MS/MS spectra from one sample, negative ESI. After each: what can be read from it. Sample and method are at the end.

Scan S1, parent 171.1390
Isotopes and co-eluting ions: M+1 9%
* Mz:59.014 | ab:10 | annotation:C2H3O2-
* Mz:71.050 | ab:6 | annotation:C4H7O-
* Mz:78.959 | ab:8
* Mz:83.050 | ab:6 | annotation:C5H7O- (loss of C5H12O)
* Mz:96.960 | ab:11
* Mz:114.946 | ab:5
* Mz:125.097 | ab:5 | annotation:C8H13O- (loss of C2H6O)
* Mz:127.076 | ab:39 | annotation:C7H11O2- (loss of C3H8)
* Mz:127.113 | ab:14 | annotation:C8H15O- (loss of C2H4O)
* Mz:153.092 | ab:8
* Mz:171.139 | ab:1000 | annotation:precursor
Annotation: Ion C10H19O2-, likely [M-H]- of C10H20O2; structure open. Estimated probability 0.96. Retention time: 16.5 min. Energy setting: 40.

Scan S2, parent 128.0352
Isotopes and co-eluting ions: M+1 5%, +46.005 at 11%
* Mz:54.016 | ab:9
* Mz:76.890 | ab:10
* Mz:76.896 | ab:10
* Mz:82.029 | ab:24 | annotation:C4H4NO- (loss of CH2O2)
* Mz:84.045 | ab:12 | annotation:C4H6NO- (loss of CO2)
* Mz:128.035 | ab:1000 | annotation:precursor
Annotation: Composition C5H6NO3-; not identified further. Estimated probability 1.00. Retention time: 16.0 min. Energy setting: 40.

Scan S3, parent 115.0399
* Mz:71.014 | ab:260 | annotation:C3H3O2- (loss of C2H4O)
* Mz:71.050 | ab:1000 | annotation:C4H7O- (loss of CO2)
* Mz:97.030 | ab:172 | annotation:C5H5O2- (loss of H2O)
* Mz:97.931 | ab:802
* Mz:115.040 | ab:482 | annotation:precursor
Annotation: Ion C5H7O3-, likely [M-H]- of C5H8O3; structure open. Estimated probability 0.96. Retention time: 16.6 min. Energy setting: 40.
Chance of each structure for C5H8O3 [M-H]-: 5-oxopentanoate, O=CCCCC(=O)O, p=15%; 4-hydroxypent-2-enoic acid, CC(O)C=CC(=O)O, p=7%; 3-hydroxypent-3-enoic acid, CC=C(O)CC(=O)O, p=7%; something else, p=71%

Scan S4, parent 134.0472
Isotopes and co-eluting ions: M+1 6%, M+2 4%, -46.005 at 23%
* Mz:92.025 | ab:47 | annotation:C4H2N3- (loss of CH2N2)
* Mz:107.036 | ab:196 | annotation:C4H3N4- (loss of HCN)
* Mz:134.047 | ab:1000 | annotation:precursor
Annotation: Composition C5H4N5-; not identified further. Estimated probability 1.00. Retention time: 16.5 min. Energy setting: 40.

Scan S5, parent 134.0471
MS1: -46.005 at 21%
* Mz:92.025 | ab:38 | annotation:C4H2N3- (loss of CH2N2)
* Mz:107.036 | ab:189 | annotation:C4H3N4- (loss of HCN)
* Mz:134.047 | ab:1000 | annotation:precursor
Annotation: Composition C5H4N5-; not identified further. Estimated probability 1.00. Retention time: 16.3 min. Energy setting: 40.

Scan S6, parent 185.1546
* Mz:60.993 | ab:24
* Mz:91.040 | ab:22
* Mz:99.081 | ab:25 | annotation:C6H11O- (loss of C5H10O)
* Mz:123.081 | ab:41 | annotation:C8H11O- (loss of C3H10O)
* Mz:140.940 | ab:27
* Mz:141.092 | ab:66 | annotation:C8H13O2- (loss of C3H8)
* Mz:185.155 | ab:1000 | annotation:precursor
Annotation: Ion C11H21O2-, likely [M-H]- of C11H22O2; structure open. Estimated probability 0.94. Retention time: 16.3 min. Energy setting: 40.

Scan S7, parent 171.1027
* Mz:59.013 | ab:125 | annotation:C2H3O2-
* Mz:78.959 | ab:168
* Mz:96.960 | ab:104
* Mz:102.088 | ab:59
* Mz:127.076 | ab:618 | annotation:C7H11O2- (loss of C2H4O)
* Mz:127.113 | ab:193 | annotation:C8H15O- (loss of CO2)
* Mz:153.092 | ab:73 | annotation:C9H13O2- (loss of H2O)
* Mz:171.104 | ab:1000 | annotation:precursor
Annotation: Composition C9H15O3-; not identified further. Estimated probability 0.99. Retention time: 16.6 min. Energy setting: 40.

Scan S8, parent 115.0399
* Mz:59.014 | ab:342 | annotation:C2H3O2- (loss of C3H4O)
* Mz:71.014 | ab:227 | annotation:C3H3O2- (loss of C2H4O)
* Mz:71.050 | ab:1000 | annotation:C4H7O- (loss of CO2)
* Mz:97.029 | ab:198 | annotation:C5H5O2- (loss of H2O)
* Mz:97.931 | ab:394
* Mz:107.008 | ab:173
* Mz:115.040 | ab:664 | annotation:precursor
Annotation: Ion C5H7O3-, likely [M-H]- of C5H8O3; structure open. Estimated probability 0.92. Retention time: 16.2 min. Energy setting: 40.
Chance of each structure for C5H8O3 [M-H]-: 5-oxopentanoate, O=CCCCC(=O)O, p=22%; something else, p=78%

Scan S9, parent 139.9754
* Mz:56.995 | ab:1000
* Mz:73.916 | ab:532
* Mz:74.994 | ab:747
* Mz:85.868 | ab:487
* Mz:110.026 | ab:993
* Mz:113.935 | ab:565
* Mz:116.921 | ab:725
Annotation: Unknown. Retention time: 16.1 min. Energy setting: 40.

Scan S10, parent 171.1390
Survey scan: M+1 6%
* Mz:59.014 | ab:8 | annotation:C2H3O2-
* Mz:63.889 | ab:7
* Mz:78.959 | ab:13
* Mz:83.050 | ab:6 | annotation:C5H7O- (loss of C5H12O)
* Mz:96.960 | ab:7
* Mz:109.046 | ab:6
* Mz:127.076 | ab:47 | annotation:C7H11O2- (loss of C3H8)
* Mz:127.113 | ab:17 | annotation:C8H15O- (loss of C2H4O)
* Mz:128.079 | ab:6
* Mz:153.091 | ab:6
* Mz:171.139 | ab:1000 | annotation:precursor
Annotation: Ion C10H19O2-, likely [M-H]- of C10H20O2; structure open. Estimated probability 0.95. Retention time: 16.3 min. Energy setting: 40.

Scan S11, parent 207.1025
* Mz:85.066 | ab:136 | annotation:C5H9O-
* Mz:91.019 | ab:84
* Mz:93.035 | ab:1000 | annotation:C6H5O-
* Mz:101.993 | ab:49
* Mz:105.853 | ab:41
* Mz:109.859 | ab:55
* Mz:137.024 | ab:909 | annotation:C7H5O3- (loss of C5H10)
* Mz:171.792 | ab:52
* Mz:207.103 | ab:747 | annotation:precursor
Annotation: Ion C12H15O3-, likely [M-H]- of C12H16O3; structure open. Likely class: Benzene and substituted derivatives. Estimated probability 0.99. Retention time: 16.6 min. Energy setting: 40.
Chance of each structure for C12H16O3 [M-H]-: Isoamyl salicylate, CC(C)CCOC(=O)c1ccccc1O, p=35%; Amyl salicylate, CCCCCOC(=O)c1ccccc1O, p=21%; 2-methylbutyl 2-hydroxybenzoate, CCC(C)COC(=O)c1ccccc1O, p=4%; something else, p=40%

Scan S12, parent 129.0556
* Mz:59.014 | ab:652 | annotation:C2H3O2- (loss of C4H6O)
* Mz:65.006 | ab:253
* Mz:85.029 | ab:916 | annotation:C4H5O2- (loss of C2H4O)
* Mz:85.066 | ab:278 | annotation:C5H9O- (loss of CO2)
* Mz:129.056 | ab:1000 | annotation:precursor
Annotation: Composition C6H9O3-; not identified further. Estimated probability 1.00. Retention time: 16.3 min. Energy setting: 40.

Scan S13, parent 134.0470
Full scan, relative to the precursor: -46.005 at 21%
* Mz:92.025 | ab:40 | annotation:C4H2N3- (loss of CH2N2)
* Mz:107.036 | ab:193 | annotation:C4H3N4- (loss of HCN)
* Mz:134.047 | ab:1000 | annotation:precursor
Annotation: Composition C5H4N5-; not identified further. Estimated probability 1.00. Retention time: 16.0 min. Energy setting: 40.

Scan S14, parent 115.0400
* Mz:59.014 | ab:146 | annotation:C2H3O2- (loss of C3H4O)
* Mz:59.048 | ab:113
* Mz:71.050 | ab:1000 | annotation:C4H7O- (loss of CO2)
* Mz:80.935 | ab:118
* Mz:97.931 | ab:411
* Mz:115.040 | ab:549 | annotation:precursor
Annotation: Ion C5H7O3-, likely [M-H]- of C5H8O3; structure open. Estimated probability 0.95. Retention time: 16.4 min. Energy setting: 40.
Chance of each structure for C5H8O3 [M-H]-: 5-oxopentanoate, O=CCCCC(=O)O, p=30%; alpha-Ketoisovaleric acid, CC(C)C(=O)C(=O)O, p=7%; something else, p=63%

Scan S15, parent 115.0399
* Mz:71.014 | ab:197 | annotation:C3H3O2- (loss of C2H4O)
* Mz:71.050 | ab:1000 | annotation:C4H7O- (loss of CO2)
* Mz:97.029 | ab:242 | annotation:C5H5O2- (loss of H2O)
* Mz:97.931 | ab:902
* Mz:115.040 | ab:800 | annotation:precursor
Annotation: Ion C5H7O3-, likely [M-H]- of C5H8O3; structure open. Estimated probability 0.96. Retention time: 16.1 min. Energy setting: 40.
Chance of each structure for C5H8O3 [M-H]-: 5-oxopentanoate, O=CCCCC(=O)O, p=15%; 4-hydroxypent-2-enoic acid, CC(O)C=CC(=O)O, p=7%; 3-hydroxypent-3-enoic acid, CC=C(O)CC(=O)O, p=7%; something else, p=71%

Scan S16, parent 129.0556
* Mz:57.034 | ab:506 | annotation:C3H5O- (loss of C3H4O2)
* Mz:59.014 | ab:565 | annotation:C2H3O2- (loss of C4H6O)
* Mz:70.961 | ab:248
* Mz:83.050 | ab:403 | annotation:C5H7O- (loss of CH2O2)
* Mz:85.030 | ab:606 | annotation:C4H5O2- (loss of C2H4O)
* Mz:85.066 | ab:520 | annotation:C5H9O- (loss of CO2)
* Mz:118.900 | ab:291
* Mz:129.056 | ab:1000 | annotation:precursor
Annotation: Composition C6H9O3-; not identified further. Estimated probability 1.00. Retention time: 16.5 min. Energy setting: 40.

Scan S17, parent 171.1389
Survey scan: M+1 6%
* Mz:59.013 | ab:7 | annotation:C2H3O2-
* Mz:78.959 | ab:9
* Mz:96.960 | ab:6
* Mz:125.097 | ab:8 | annotation:C8H13O- (loss of C2H6O)
* Mz:127.076 | ab:49 | annotation:C7H11O2- (loss of C3H8)
* Mz:127.113 | ab:12 | annotation:C8H15O- (loss of C2H4O)
* Mz:153.092 | ab:7
* Mz:171.139 | ab:1000 | annotation:precursor
Annotation: Ion C10H19O2-, likely [M-H]- of C10H20O2; structure open. Estimated probability 0.97. Retention time: 16.1 min. Energy setting: 40.

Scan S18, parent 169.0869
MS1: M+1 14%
* Mz:78.959 | ab:90
* Mz:125.097 | ab:1000 | annotation:C8H13O- (loss of CO2)
* Mz:169.086 | ab:138 | annotation:precursor
Annotation: Ion C9H13O3-, likely [M-H]- of C9H14O3; structure open. Estimated probability 0.98. Retention time: 16.6 min. Energy setting: 40.
Chance of each structure for C9H14O3 [M-H]-: 1,2,2-trimethyl-4-oxocyclopentane-1-carboxylic acid, CC1(C)CC(=O)CC1(C)C(=O)O, p=6%; CC(=O)C1CC(C(=O)O)C1(C)C, p=6%; 2,2-dimethyl-4-oxocyclohexane-1-carboxylic acid, CC1(C)CC(=O)CCC1C(=O)O, p=3%; something else, p=85%

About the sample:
Mass spectrometer: Thermo Q Exactive HF-X Orbitrap
Study design: Untargeted metabolomics of mouse cortex and hippocampus compares normal daily sleep, rebound sleep after gentle sleep deprivation, and sickness sleep after LPS injection. All samples were collected at the same time of day to remove circadian effects.
Run type: pooled QC
Method: data-dependent MS/MS, negative mode
Sample: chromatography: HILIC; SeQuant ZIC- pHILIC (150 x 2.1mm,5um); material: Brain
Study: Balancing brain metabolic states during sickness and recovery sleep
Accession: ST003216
